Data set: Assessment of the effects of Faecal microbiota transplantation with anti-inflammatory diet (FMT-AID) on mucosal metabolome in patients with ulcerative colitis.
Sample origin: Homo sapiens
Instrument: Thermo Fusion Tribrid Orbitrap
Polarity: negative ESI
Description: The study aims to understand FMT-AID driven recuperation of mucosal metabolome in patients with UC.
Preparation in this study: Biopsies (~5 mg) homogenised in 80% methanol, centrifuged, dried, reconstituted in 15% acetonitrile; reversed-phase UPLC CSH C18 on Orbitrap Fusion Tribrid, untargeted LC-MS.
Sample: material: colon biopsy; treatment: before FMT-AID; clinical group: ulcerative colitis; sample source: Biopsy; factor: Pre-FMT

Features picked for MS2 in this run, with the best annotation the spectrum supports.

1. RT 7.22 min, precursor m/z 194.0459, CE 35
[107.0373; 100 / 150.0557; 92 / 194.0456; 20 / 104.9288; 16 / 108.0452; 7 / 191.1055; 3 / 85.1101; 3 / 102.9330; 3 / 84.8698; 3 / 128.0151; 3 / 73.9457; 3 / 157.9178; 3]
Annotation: N-Acetyl Mesalazine, CC(=O)Nc1ccc(O)c(C(=O)O)c1; C9H9NO4, [M-H]-. No standard was run. Class: Benzene and substituted derivatives.
Chance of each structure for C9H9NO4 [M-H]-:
N-Acetyl Mesalazine, CC(=O)Nc1ccc(O)c(C(=O)O)c1, p=0.95
not listed, p=0.05
Peak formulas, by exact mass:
107.0373: C6H5NO-•
108.0452: C6H6NO- (loss of C3H2O3)
150.0557: C8H8NO2- (loss of CO2)
194.0456: C9H8NO4- precursor

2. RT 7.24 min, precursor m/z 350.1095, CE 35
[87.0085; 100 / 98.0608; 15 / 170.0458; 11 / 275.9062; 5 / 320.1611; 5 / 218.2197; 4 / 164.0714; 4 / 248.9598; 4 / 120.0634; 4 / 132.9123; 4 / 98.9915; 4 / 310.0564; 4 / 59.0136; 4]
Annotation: Likely formula C13H21NO10 ([M-H]-, ion C13H20NO10-). Class: Organooxygen compounds.
Chance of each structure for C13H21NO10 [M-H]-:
N-Acetyl-9-O-acetylneuraminic acid, CC(=O)NC1C(O)CC(O)(C(=O)O)OC1C(O)C(O)COC(C)=O, p=0.49
7-O-Acetyl-N-acetylneuraminic acid, CC(=O)NC1C(O)CC(O)(C(=O)O)OC1C(OC(C)=O)C(O)CO, p=0.14
CC(=O)NC1C(O)CC(O)(C(=O)O)OC1C(O)C(CO)OC(C)=O, p=0.05
CC(=O)NC1C(OC(C)=O)CC(O)(C(=O)O)OC1C(O)C(O)CO, p=0.04
not listed, p=0.28
Peak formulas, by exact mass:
87.0085: C3H3O3-
98.0608: C5H8NO-
170.0458: C7H8NO4-

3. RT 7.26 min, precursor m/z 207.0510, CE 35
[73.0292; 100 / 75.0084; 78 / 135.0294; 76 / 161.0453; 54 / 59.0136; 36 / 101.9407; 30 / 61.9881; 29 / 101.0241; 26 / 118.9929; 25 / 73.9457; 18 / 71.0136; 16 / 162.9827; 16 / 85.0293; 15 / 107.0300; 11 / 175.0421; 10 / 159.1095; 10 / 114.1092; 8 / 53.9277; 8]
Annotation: Composition C7H11O7-; not identified further.
Peak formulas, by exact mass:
59.0136: C2H3O2-
71.0136: C3H3O2-
73.0292: C3H5O2-
75.0084: C2H3O3-
85.0293: C4H5O2-
101.0241: C4H5O3-
135.0294: C4H7O5- (loss of C3H4O2)
161.0453: C6H9O5- (loss of CH2O2)

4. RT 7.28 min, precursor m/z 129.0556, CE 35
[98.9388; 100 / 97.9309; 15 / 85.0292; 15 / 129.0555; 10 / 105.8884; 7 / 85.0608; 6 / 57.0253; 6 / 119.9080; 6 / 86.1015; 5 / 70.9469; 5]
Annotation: Not annotated.

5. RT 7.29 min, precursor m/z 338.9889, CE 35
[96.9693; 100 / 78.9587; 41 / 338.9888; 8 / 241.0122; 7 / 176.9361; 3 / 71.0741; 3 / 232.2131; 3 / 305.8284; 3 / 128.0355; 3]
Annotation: Likely formula C6H14O12P2 ([M-H]-, ion C6H13O12P2-). Class: Organooxygen compounds.
Chance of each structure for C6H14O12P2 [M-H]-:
Fosfructose, O=P(O)(O)OCC1OC(O)(COP(=O)(O)O)C(O)C1O, p=0.30
1,6-di-O-phosphono-fructose, O=C(COP(=O)(O)O)C(O)C(O)C(O)COP(=O)(O)O, p=0.14
Fructose 2,6-bisphosphate, O=P(O)(O)OCC1OC(CO)(OP(=O)(O)O)C(O)C1O, p=0.13
not listed, p=0.43
Peak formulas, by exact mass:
78.9587: O3P-
96.9693: H2O4P-
241.0122: C6H10O8P- (loss of H3PO4)
338.9888: C6H13O12P2- precursor

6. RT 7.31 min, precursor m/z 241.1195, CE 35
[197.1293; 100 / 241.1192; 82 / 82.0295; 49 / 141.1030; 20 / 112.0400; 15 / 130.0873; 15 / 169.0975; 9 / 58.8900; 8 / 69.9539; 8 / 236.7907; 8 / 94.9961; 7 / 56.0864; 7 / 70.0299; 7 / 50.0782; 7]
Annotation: Composition C11H17N2O4-; not identified further. Class: Carboxylic acids and derivatives.
Peak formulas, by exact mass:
70.0299: C3H4NO-
82.0295: C4H4NO-
112.0400: C5H6NO2-
130.0873: C6H12NO2-
141.1030: C7H13N2O-
169.0975: C8H13N2O2- (loss of C3H4O2)
197.1293: C10H17N2O2- (loss of CO2)
241.1192: C11H17N2O4- precursor

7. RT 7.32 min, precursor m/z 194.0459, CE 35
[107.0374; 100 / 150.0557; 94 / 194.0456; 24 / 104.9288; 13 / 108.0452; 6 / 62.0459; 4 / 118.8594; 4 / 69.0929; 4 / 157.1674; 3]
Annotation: N-Acetyl Mesalazine, CC(=O)Nc1ccc(O)c(C(=O)O)c1; C9H9NO4, [M-H]-. No standard was run. Class: Benzene and substituted derivatives.
Chance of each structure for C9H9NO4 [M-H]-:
N-Acetyl Mesalazine, CC(=O)Nc1ccc(O)c(C(=O)O)c1, p=0.96
not listed, p=0.04
Peak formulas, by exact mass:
107.0374: C6H5NO-•
108.0452: C6H6NO- (loss of C3H2O3)
150.0557: C8H8NO2- (loss of CO2)
194.0456: C9H8NO4- precursor

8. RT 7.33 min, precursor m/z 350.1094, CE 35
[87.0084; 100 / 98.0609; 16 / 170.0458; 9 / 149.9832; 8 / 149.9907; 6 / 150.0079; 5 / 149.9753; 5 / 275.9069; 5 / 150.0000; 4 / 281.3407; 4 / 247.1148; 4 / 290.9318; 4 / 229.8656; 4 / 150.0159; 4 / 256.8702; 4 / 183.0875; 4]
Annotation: Likely formula C13H21NO10 ([M-H]-, ion C13H20NO10-). Class: Organooxygen compounds.
Chance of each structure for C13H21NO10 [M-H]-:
N-Acetyl-9-O-acetylneuraminic acid, CC(=O)NC1C(O)CC(O)(C(=O)O)OC1C(O)C(O)COC(C)=O, p=0.49
7-O-Acetyl-N-acetylneuraminic acid, CC(=O)NC1C(O)CC(O)(C(=O)O)OC1C(OC(C)=O)C(O)CO, p=0.14
CC(=O)NC1C(O)CC(O)(C(=O)O)OC1C(O)C(CO)OC(C)=O, p=0.05
CC(=O)NC1C(OC(C)=O)CC(O)(C(=O)O)OC1C(O)C(O)CO, p=0.04
not listed, p=0.28
Peak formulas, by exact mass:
87.0084: C3H3O3-
98.0609: C5H8NO-
170.0458: C7H8NO4-

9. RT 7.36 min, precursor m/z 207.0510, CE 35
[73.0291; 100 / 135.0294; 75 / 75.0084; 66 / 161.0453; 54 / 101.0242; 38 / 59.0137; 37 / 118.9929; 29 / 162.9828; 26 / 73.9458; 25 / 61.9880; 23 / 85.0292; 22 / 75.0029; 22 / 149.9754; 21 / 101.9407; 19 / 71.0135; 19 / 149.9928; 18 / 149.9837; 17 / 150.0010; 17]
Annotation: Composition C7H11O7-; not identified further.
Peak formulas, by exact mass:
59.0137: C2H3O2-
71.0135: C3H3O2-
73.0291: C3H5O2-
75.0084: C2H3O3-
85.0292: C4H5O2-
101.0242: C4H5O3-
135.0294: C4H7O5- (loss of C3H4O2)
161.0453: C6H9O5- (loss of CH2O2)

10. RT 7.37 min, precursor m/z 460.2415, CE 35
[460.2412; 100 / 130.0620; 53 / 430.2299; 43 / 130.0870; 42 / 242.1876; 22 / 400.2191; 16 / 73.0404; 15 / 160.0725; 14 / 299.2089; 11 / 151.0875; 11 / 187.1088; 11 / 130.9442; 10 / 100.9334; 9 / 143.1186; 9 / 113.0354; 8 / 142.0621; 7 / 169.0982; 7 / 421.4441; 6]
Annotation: Composition C19H34N5O8-; not identified further. Class: Polypeptides.
Peak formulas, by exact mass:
73.0404: C2H5N2O-
113.0354: C4H5N2O2-
130.0620: C4H8N3O2-
130.0870: C6H12NO2-
142.0621: C5H8N3O2-
143.1186: C7H15N2O-
151.0875: C8H11N2O-
160.0725: C5H10N3O3-
169.0982: C8H13N2O2-
187.1088: C8H15N2O3-
242.1876: C12H24N3O2-
299.2089: C14H27N4O3-
400.2191: C17H30N5O6- (loss of C2H4O2)
430.2299: C18H32N5O7- (loss of CH2O)
460.2412: C19H34N5O8- precursor

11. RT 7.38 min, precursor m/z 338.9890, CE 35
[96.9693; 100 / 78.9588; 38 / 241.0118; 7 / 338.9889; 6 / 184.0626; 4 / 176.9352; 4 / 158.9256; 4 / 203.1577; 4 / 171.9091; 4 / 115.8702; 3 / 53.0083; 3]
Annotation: Likely formula C6H14O12P2 ([M-H]-, ion C6H13O12P2-). Class: Organooxygen compounds.
Chance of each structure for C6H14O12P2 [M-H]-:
Fosfructose, O=P(O)(O)OCC1OC(O)(COP(=O)(O)O)C(O)C1O, p=0.30
1,6-di-O-phosphono-fructose, O=C(COP(=O)(O)O)C(O)C(O)C(O)COP(=O)(O)O, p=0.14
Fructose 2,6-bisphosphate, O=P(O)(O)OCC1OC(CO)(OP(=O)(O)O)C(O)C1O, p=0.13
not listed, p=0.43
Peak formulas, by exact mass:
78.9588: O3P-
96.9693: H2O4P-
241.0118: C6H10O8P- (loss of H3PO4)
338.9889: C6H13O12P2- precursor

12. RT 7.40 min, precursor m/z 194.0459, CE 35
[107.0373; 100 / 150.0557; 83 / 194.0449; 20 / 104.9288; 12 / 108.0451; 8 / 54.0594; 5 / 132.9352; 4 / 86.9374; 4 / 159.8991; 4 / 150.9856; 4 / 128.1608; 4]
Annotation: N-Acetyl Mesalazine, CC(=O)Nc1ccc(O)c(C(=O)O)c1; C9H9NO4, [M-H]-. No standard was run. Class: Benzene and substituted derivatives.
Chance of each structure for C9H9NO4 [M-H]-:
N-Acetyl Mesalazine, CC(=O)Nc1ccc(O)c(C(=O)O)c1, p=0.95
not listed, p=0.05
Peak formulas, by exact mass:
107.0373: C6H5NO-•
108.0451: C6H6NO- (loss of C3H2O3)
150.0557: C8H8NO2- (loss of CO2)
194.0449: C9H8NO4- precursor

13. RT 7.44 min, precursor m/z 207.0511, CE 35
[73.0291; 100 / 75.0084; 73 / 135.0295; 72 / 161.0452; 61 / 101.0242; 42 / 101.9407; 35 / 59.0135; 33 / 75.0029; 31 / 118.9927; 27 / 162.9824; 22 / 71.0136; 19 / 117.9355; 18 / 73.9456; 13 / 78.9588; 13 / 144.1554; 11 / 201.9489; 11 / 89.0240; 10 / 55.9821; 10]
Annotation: Composition C7H11O7-; not identified further.
Peak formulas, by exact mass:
59.0135: C2H3O2-
71.0136: C3H3O2-
73.0291: C3H5O2-
75.0084: C2H3O3-
89.0240: C3H5O3-
101.0242: C4H5O3-
135.0295: C4H7O5- (loss of C3H4O2)
161.0452: C6H9O5- (loss of CH2O2)

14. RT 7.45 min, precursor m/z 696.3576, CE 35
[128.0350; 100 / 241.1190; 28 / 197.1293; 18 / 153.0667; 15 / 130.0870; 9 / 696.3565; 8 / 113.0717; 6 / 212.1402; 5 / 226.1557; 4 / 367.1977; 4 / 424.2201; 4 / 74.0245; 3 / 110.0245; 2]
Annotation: Likely formula C31H51N7O11 ([M-H]-, ion C31H50N7O11-). Class: Polypeptides.
Peak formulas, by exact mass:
113.0717: C5H9N2O-
128.0350: C5H6NO3-
130.0870: C6H12NO2-
153.0667: C7H9N2O2-
197.1293: C10H17N2O2-
212.1402: C10H18N3O2-
226.1557: C11H20N3O2-
241.1190: C11H17N2O4-
367.1977: C17H27N4O5-
696.3565: C31H50N7O11- precursor

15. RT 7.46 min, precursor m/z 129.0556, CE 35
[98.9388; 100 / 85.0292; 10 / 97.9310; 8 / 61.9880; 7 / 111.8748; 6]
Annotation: No annotation.

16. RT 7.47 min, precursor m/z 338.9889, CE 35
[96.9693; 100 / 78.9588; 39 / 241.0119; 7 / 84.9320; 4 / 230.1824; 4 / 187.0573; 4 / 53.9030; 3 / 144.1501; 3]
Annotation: Likely formula C6H14O12P2 ([M-H]-, ion C6H13O12P2-). Class: Organooxygen compounds.
Chance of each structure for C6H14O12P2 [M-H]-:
Fosfructose, O=P(O)(O)OCC1OC(O)(COP(=O)(O)O)C(O)C1O, p=0.30
1,6-di-O-phosphono-fructose, O=C(COP(=O)(O)O)C(O)C(O)C(O)COP(=O)(O)O, p=0.14
Fructose 2,6-bisphosphate, O=P(O)(O)OCC1OC(CO)(OP(=O)(O)O)C(O)C1O, p=0.13
not listed, p=0.43
Peak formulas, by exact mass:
78.9588: O3P-
96.9693: H2O4P-
241.0119: C6H10O8P- (loss of H3PO4)

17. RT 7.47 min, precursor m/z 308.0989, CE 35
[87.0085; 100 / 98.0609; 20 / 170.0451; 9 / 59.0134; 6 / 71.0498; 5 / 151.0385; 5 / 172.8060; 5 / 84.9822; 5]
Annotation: Neutral formula C11H19NO9 ([M-H]-); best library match N-acetylneuraminate, SMILES CC(=O)NC1C(O)CC(O)(C(=O)O)OC1C(O)C(O)CO. The spectrum does not separate it from Aceneuramic acid (CC(=O)NC(C(O)CC(=O)C(=O)O)C(O)C(O)C(O)CO). (Organic oxygen compounds > Organooxygen compounds).
Peak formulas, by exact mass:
59.0134: C2H3O2-
71.0498: C4H7O-
87.0085: C3H3O3-
98.0609: C5H8NO-
170.0451: C7H8NO4-

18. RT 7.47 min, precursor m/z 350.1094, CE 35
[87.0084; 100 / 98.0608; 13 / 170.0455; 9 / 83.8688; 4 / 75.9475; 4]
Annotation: Likely formula C13H21NO10 ([M-H]-, ion C13H20NO10-). Class: Organooxygen compounds.
Chance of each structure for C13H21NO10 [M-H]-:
N-Acetyl-9-O-acetylneuraminic acid, CC(=O)NC1C(O)CC(O)(C(=O)O)OC1C(O)C(O)COC(C)=O, p=0.47
7-O-Acetyl-N-acetylneuraminic acid, CC(=O)NC1C(O)CC(O)(C(=O)O)OC1C(OC(C)=O)C(O)CO, p=0.10
CC(=O)NC(C(O)CC(=O)C(=O)O)C(O)C(O)C(O)COC(C)=O, p=0.05
CC(=O)NC1C(O)CC(O)(C(=O)O)OC1C(O)C(CO)OC(C)=O, p=0.04
CC(=O)NC1C(OC(C)=O)CC(O)(C(=O)O)OC1C(O)C(O)CO, p=0.03
not listed, p=0.31
Peak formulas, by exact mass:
87.0084: C3H3O3-
98.0608: C5H8NO-
170.0455: C7H8NO4-

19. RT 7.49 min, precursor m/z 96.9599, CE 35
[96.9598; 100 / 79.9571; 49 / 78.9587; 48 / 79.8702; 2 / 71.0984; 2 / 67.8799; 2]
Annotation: Unassigned.

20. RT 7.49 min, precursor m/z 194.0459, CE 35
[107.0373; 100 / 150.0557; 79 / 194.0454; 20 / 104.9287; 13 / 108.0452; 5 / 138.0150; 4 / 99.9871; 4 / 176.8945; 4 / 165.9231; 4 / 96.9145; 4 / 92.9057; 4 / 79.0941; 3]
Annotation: N-Acetyl Mesalazine, CC(=O)Nc1ccc(O)c(C(=O)O)c1; C9H9NO4, [M-H]-. No standard was run. Class: Benzene and substituted derivatives.
Chance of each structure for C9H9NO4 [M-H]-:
N-Acetyl Mesalazine, CC(=O)Nc1ccc(O)c(C(=O)O)c1, p=0.95
not listed, p=0.05
Peak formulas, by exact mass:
107.0373: C6H5NO-•
108.0452: C6H6NO- (loss of C3H2O3)
150.0557: C8H8NO2- (loss of CO2)
194.0454: C9H8NO4- precursor

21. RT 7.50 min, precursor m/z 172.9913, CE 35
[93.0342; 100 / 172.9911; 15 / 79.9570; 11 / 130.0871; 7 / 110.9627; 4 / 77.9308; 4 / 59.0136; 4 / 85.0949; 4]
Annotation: Likely formula C6H6O4S ([M-H]-, ion C6H5O4S-). Class: Organic sulfuric acids and derivatives.
Chance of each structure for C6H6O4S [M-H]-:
Phenylsulfate, O=S(=O)(O)Oc1ccccc1, p=0.49
O-phenolsulfonic acid, O=S(=O)(O)c1ccccc1O, p=0.05
not listed, p=0.46
Peak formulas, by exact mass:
59.0136: C2H3O2-
93.0342: C6H5O- (loss of SO3)
172.9911: C6H5O4S- precursor

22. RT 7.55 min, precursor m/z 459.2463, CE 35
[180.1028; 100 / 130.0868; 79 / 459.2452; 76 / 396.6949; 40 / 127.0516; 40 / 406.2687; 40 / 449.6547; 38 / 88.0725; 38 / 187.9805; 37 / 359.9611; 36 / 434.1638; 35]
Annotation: Unassigned.

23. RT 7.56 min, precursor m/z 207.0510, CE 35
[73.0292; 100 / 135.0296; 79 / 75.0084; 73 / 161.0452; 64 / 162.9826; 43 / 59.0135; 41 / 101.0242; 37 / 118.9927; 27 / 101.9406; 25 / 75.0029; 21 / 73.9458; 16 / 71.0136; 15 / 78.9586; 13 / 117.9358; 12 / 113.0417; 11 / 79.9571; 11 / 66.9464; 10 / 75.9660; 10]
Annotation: Composition C7H11O7-; not identified further.
Peak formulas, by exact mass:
59.0135: C2H3O2-
71.0136: C3H3O2-
73.0292: C3H5O2-
75.0084: C2H3O3-
101.0242: C4H5O3-
135.0296: C4H7O5- (loss of C3H4O2)
161.0452: C6H9O5- (loss of CH2O2)

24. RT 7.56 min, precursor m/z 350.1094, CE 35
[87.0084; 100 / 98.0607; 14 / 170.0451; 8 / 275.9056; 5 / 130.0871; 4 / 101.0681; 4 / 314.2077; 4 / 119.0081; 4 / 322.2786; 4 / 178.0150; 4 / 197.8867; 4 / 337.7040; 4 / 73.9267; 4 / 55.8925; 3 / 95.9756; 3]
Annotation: Likely formula C13H21NO10 ([M-H]-, ion C13H20NO10-). Class: Organooxygen compounds.
Chance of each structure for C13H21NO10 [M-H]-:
N-Acetyl-9-O-acetylneuraminic acid, CC(=O)NC1C(O)CC(O)(C(=O)O)OC1C(O)C(O)COC(C)=O, p=0.49
7-O-Acetyl-N-acetylneuraminic acid, CC(=O)NC1C(O)CC(O)(C(=O)O)OC1C(OC(C)=O)C(O)CO, p=0.14
CC(=O)NC1C(O)CC(O)(C(=O)O)OC1C(O)C(CO)OC(C)=O, p=0.05
CC(=O)NC1C(OC(C)=O)CC(O)(C(=O)O)OC1C(O)C(O)CO, p=0.04
not listed, p=0.28
Peak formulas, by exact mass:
87.0084: C3H3O3-
98.0607: C5H8NO-
130.0871: C6H12NO2-
170.0451: C7H8NO4-

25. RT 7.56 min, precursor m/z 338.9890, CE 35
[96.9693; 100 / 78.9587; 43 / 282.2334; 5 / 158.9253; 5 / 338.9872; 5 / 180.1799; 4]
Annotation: Likely formula C6H14O12P2 ([M-H]-, ion C6H13O12P2-). Class: Organooxygen compounds.
Chance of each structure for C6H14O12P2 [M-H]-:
Fosfructose, O=P(O)(O)OCC1OC(O)(COP(=O)(O)O)C(O)C1O, p=0.30
1,6-di-O-phosphono-fructose, O=C(COP(=O)(O)O)C(O)C(O)C(O)COP(=O)(O)O, p=0.14
Fructose 2,6-bisphosphate, O=P(O)(O)OCC1OC(CO)(OP(=O)(O)O)C(O)C1O, p=0.13
not listed, p=0.43
Peak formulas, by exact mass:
78.9587: O3P-
96.9693: H2O4P-
338.9872: C6H13O12P2- precursor

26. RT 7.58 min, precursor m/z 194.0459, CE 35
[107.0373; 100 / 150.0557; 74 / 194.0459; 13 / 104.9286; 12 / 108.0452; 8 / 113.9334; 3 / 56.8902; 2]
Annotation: N-Acetyl Mesalazine, CC(=O)Nc1ccc(O)c(C(=O)O)c1; C9H9NO4, [M-H]-. No standard was run. Class: Benzene and substituted derivatives.
Chance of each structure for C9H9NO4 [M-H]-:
N-Acetyl Mesalazine, CC(=O)Nc1ccc(O)c(C(=O)O)c1, p=0.96
not listed, p=0.04
Peak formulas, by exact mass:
107.0373: C6H5NO-•
108.0452: C6H6NO- (loss of C3H2O3)
150.0557: C8H8NO2- (loss of CO2)
194.0459: C9H8NO4- precursor

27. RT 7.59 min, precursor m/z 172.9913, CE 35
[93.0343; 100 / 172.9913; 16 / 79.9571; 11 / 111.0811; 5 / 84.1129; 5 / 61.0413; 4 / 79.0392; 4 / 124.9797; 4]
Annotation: Phenylsulfate, O=S(=O)(O)Oc1ccccc1; C6H6O4S, [M-H]-. No standard was run. Class: Organic sulfuric acids and derivatives.
Chance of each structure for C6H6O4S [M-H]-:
Phenylsulfate, O=S(=O)(O)Oc1ccccc1, p=0.92
not listed, p=0.08
Peak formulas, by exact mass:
93.0343: C6H5O- from *Oc1ccccc1
172.9913: C6H5O4S- precursor

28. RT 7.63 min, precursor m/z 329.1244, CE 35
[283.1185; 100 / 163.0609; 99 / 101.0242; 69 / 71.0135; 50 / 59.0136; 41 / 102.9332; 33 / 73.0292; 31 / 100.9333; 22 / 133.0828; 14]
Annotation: Composition C15H21O8-; not identified further.
Peak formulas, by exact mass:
59.0136: C2H3O2-
71.0135: C3H3O2-
73.0292: C3H5O2-
101.0242: C4H5O3-
163.0609: C6H11O5-
283.1185: C14H19O6- (loss of CH2O2)

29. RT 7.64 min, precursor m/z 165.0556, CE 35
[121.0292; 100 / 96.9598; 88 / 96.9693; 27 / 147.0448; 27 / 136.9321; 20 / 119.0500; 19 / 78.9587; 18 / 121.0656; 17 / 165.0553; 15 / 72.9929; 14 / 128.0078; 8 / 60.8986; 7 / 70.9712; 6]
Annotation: Composition C9H9O3-; not identified further.
Peak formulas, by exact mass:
72.9929: C2HO3- (loss of C7H8)
119.0500: C8H7O- (loss of CH2O2)
121.0292: C7H5O2- (loss of C2H4O)
121.0656: C8H9O- (loss of CO2)
147.0448: C9H7O2- (loss of H2O)
165.0553: C9H9O3- precursor
